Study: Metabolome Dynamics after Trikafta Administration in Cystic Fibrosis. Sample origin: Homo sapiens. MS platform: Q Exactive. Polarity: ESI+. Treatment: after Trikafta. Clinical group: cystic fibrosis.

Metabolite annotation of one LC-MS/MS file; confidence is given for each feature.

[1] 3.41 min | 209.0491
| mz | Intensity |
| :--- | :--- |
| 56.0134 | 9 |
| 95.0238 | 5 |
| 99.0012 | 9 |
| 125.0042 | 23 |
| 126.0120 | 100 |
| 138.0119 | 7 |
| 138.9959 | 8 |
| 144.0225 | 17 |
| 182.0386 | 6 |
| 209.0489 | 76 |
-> The ion is C8H9N4OS+. Estimated probability 0.99.
Peaks: 209.0489 = C8H9N4OS+ (precursor); 182.0386 = C7H8N3OS+ loss of HCN; 144.0225 = C4H6N3OS+ loss of C4H3N; 138.9959 = C5H3N2OS+ loss of C3H6N2; 138.0119 = C5H4N3S+ loss of C3H5NO; 126.0120 = C4H4N3S+ loss of C4H5NO; 99.0012 = C3H3N2S+ loss of C5H6N2O; 95.0238 = C4H3N2O+ loss of C4H6N2S; 56.0134 = C2H2NO+ loss of C6H7N3S

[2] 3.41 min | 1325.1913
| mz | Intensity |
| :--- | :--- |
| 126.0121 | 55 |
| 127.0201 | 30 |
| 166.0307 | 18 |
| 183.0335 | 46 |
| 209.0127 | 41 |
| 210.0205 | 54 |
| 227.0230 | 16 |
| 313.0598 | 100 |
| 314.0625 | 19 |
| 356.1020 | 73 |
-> Unassigned.

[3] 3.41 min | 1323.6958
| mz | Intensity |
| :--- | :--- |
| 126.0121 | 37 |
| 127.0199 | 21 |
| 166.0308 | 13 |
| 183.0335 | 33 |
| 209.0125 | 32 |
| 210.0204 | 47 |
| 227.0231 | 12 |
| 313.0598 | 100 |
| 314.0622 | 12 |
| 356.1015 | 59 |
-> Unknown.

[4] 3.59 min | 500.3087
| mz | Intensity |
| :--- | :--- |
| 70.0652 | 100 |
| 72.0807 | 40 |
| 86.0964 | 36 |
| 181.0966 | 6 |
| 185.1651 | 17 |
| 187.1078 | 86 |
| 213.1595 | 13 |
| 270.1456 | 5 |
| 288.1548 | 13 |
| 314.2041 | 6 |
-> Likely formula C23H41N5O7 ([M+H]+, ion C23H42N5O7+). Class: Polypeptides. Estimated probability 1.00.
Peaks: 314.2041 = C10H28N5O6+ loss of C13H14O; 288.1548 = C12H22N3O5+; 213.1595 = C11H21N2O2+; 187.1078 = C8H15N2O3+; 185.1651 = C10H21N2O+; 181.0966 = C9H13N2O2+; 86.0964 = C5H12N+; 72.0807 = C4H10N+; 70.0652 = C4H8N+
Structure candidates for C23H41N5O7 [M+H]+, most likely first: CC(C)CC(N)C(=O)NC(C(=O)NC(C(=O)N1CCCC1C(=O)NC(C)C(=O)O)C(C)O)C(C)C (in silico): 0.07; CC(C)CC(NC(=O)C(N)C(C)C)C(=O)NC(C(=O)N1CCCC1C(=O)NC(C)C(=O)O)C(C)O (in silico): 0.04; not listed: 0.89

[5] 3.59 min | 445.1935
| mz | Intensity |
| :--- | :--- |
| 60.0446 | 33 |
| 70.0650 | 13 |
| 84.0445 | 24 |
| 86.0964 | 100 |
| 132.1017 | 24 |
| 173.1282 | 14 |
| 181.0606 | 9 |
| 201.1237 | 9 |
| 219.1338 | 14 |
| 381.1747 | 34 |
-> Likely formula C18H28N4O9 ([M+H]+, ion C18H29N4O9+). Class: Polypeptides. Estimated probability 0.92.
Peaks: 381.1747 = C17H25N4O6+ loss of CH2O2 + H2O; 219.1338 = C9H19N2O4+; 201.1237 = C9H17N2O3+; 181.0606 = C8H9N2O3+; 173.1282 = C8H17N2O2+; 132.1017 = C6H14NO2+; 86.0964 = C5H12N+; 84.0445 = C4H6NO+; 70.0650 = C4H8N+; 60.0446 = C2H6NO+
Structure candidates for C18H28N4O9 [M+H]+, most likely first: CCC(C)C(NC(=O)C(CO)NC(=O)C(CC(=O)O)NC(=O)C1CCC(=O)N1)C(=O)O (in silico): 0.16; not listed: 0.84

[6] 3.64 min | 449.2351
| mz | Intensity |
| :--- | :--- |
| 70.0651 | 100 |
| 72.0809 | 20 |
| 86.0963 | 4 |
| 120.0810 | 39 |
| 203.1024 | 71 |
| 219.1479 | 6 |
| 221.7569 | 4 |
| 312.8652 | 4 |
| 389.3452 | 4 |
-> Likely formula C22H32N4O6 ([M+H]+, ion C22H33N4O6+). Class: Polypeptides. Estimated probability 0.99.
Peaks: 219.1479 = C13H19N2O+; 203.1024 = C8H15N2O4+; 120.0810 = C8H10N+; 86.0963 = C5H12N+; 72.0809 = C4H10N+; 70.0651 = C4H8N+
Structure candidates for C22H32N4O6 [M+H]+, most likely first: CC(C)C(N)C(=O)NC(Cc1ccccc1)C(=O)N1CCCC1C(=O)NC(CO)C(=O)O (in silico): 0.21; not listed: 0.79

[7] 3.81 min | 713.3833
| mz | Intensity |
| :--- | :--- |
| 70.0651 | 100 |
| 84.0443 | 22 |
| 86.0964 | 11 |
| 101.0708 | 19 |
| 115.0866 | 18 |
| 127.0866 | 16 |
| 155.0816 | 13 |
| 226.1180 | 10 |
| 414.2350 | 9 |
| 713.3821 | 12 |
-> Likely formula C31H52N8O11 ([M+H]+, ion C31H53N8O11+). Class: Polypeptides. Estimated probability 0.97.
Peaks: 713.3821 = C31H53N8O11+ (precursor); 226.1180 = C10H16N3O3+; 155.0816 = C7H11N2O2+; 127.0866 = C6H11N2O+; 115.0866 = C5H11N2O+; 101.0708 = C4H9N2O+; 86.0964 = C5H12N+; 84.0443 = C4H6NO+; 70.0651 = C4H8N+

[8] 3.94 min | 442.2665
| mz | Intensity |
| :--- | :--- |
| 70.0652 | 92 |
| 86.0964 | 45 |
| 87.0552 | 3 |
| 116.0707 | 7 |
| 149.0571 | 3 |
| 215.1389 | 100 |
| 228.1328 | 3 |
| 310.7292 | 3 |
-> Likely formula C20H35N5O6 ([M+H]+, ion C20H36N5O6+). Class: Polypeptides. Estimated probability 1.00.
Peaks: 215.1389 = C10H19N2O3+; 116.0707 = C5H10NO2+; 86.0964 = C5H12N+; 70.0652 = C4H8N+
Structure candidates for C20H35N5O6 [M+H]+, most likely first: CCC(C)C(N)C(=O)NC(CC(N)=O)C(=O)N1CCCC1C(=O)NC(C(=O)O)C(C)C (in silico): 0.06; CCC(C)C(NC(=O)CNC(=O)CN)C(=O)N1CCCC1C(=O)NC(C(=O)O)C(C)C (in silico): 0.04; not listed: 0.90
